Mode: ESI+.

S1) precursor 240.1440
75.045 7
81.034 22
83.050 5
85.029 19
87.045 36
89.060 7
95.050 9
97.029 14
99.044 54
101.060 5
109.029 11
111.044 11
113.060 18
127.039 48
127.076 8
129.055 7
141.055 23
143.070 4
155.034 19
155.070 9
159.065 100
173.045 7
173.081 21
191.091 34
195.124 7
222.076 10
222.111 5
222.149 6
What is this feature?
Ion C9H22NO6+, likely [M+NH4]+ of C9H18O6; structure open. tR 1.6 min.

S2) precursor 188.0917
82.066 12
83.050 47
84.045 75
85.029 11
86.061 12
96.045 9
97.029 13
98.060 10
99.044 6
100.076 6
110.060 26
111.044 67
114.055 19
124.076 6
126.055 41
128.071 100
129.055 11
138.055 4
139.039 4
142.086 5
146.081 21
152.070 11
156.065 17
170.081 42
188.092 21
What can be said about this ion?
Fragments: 170.081 C8H12NO3+, 128.071 C6H10NO2+, 126.055 C6H8NO2+, 111.044 C6H7O2+, 84.045 C4H6NO+, 83.050 C5H7O+. The ion is C8H14NO4+. Likely class: Organooxygen compounds. Possibly formed in the source. tR 1.6 min.

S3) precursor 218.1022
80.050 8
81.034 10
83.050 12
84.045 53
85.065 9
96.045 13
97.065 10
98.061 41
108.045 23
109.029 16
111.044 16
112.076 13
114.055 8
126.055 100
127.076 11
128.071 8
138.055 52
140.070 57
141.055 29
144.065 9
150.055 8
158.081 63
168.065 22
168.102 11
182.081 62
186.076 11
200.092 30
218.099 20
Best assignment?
Fragments: 182.081 C9H12NO3+, 158.081 C7H12NO3+, 140.070 C7H10NO2+, 138.055 C7H8NO2+, 126.055 C6H8NO2+, 84.045 C4H6NO+. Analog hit: N-Acetyl-D-Mannosamine | CC(=O)NC(C=O)C(O)C(O)C(O)CO | [M+H-H2O]+ | delta +14.0157 | +CH2. Ion formula C9H16NO5+. The scaffold is a hypothesis. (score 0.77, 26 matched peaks). tR 1.6 min.

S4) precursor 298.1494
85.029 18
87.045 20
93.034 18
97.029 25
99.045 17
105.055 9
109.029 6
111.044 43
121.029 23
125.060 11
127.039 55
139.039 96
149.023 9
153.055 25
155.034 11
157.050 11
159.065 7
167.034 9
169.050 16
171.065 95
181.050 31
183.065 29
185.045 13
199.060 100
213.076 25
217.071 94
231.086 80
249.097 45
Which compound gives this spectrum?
Main product ions: 231.086 C10H15O6+, 217.071 C9H13O6+, 199.060 C9H11O5+, 171.065 C8H11O4+, 139.039 C7H7O3+, 127.039 C6H7O3+. Ion C11H24NO8+, likely [M+NH4]+ of C11H20O8; structure open. tR 1.6 min.

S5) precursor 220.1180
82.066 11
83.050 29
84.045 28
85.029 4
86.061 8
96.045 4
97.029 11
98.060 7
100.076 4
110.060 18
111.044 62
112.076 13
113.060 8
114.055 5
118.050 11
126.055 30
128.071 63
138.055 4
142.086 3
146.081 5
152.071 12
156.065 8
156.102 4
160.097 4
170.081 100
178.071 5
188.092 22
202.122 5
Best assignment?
Peaks explained: 170.081 C8H12NO3+, 128.071 C6H10NO2+, 126.055 C6H8NO2+, 111.044 C6H7O2+. Ion C9H18NO5+, likely [M+H]+ of C9H17NO5; structure open. Likely class: Organooxygen compounds. tR 1.6 min.

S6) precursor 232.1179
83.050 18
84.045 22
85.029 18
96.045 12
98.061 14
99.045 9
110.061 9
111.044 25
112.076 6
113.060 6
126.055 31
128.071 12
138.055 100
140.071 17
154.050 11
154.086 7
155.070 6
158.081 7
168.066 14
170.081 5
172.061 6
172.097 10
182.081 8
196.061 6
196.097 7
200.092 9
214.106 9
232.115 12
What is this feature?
Fragment formulas: 138.055 C7H8NO2+, 126.055 C6H8NO2+, 111.044 C6H7O2+. The ion is C10H18NO5+. tR 1.6 min.

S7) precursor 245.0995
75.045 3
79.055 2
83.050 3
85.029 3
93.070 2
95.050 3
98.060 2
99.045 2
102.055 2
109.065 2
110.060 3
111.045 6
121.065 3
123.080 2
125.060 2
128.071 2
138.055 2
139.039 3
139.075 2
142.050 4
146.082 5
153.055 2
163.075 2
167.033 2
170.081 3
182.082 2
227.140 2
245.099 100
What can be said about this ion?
Ion C9H18NaO6+, likely [M+Na]+ of C9H18O6; structure open. This ion alone may not settle the call. tR 1.7 min.

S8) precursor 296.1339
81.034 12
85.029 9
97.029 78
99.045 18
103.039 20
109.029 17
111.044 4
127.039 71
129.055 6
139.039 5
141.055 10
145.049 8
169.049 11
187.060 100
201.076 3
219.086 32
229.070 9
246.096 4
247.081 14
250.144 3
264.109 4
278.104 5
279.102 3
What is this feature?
Main product ions: 219.086 C9H15O6+, 187.060 C8H11O5+, 127.039 C6H7O3+, 97.029 C5H5O2+. Ion C11H22NO8+, likely [M+NH4]+ of C11H18O8; structure open. tR 1.7 min.

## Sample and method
Source given for the study: environmental samples
Mass spectrometer: Q Exactive
Preparation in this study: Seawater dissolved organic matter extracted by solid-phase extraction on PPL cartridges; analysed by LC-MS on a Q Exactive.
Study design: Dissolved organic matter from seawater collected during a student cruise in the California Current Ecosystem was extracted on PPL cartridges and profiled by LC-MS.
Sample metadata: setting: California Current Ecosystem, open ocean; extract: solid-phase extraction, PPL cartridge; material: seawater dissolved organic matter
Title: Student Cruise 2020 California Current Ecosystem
Tags: DOM, Ocean, CCE
MassIVE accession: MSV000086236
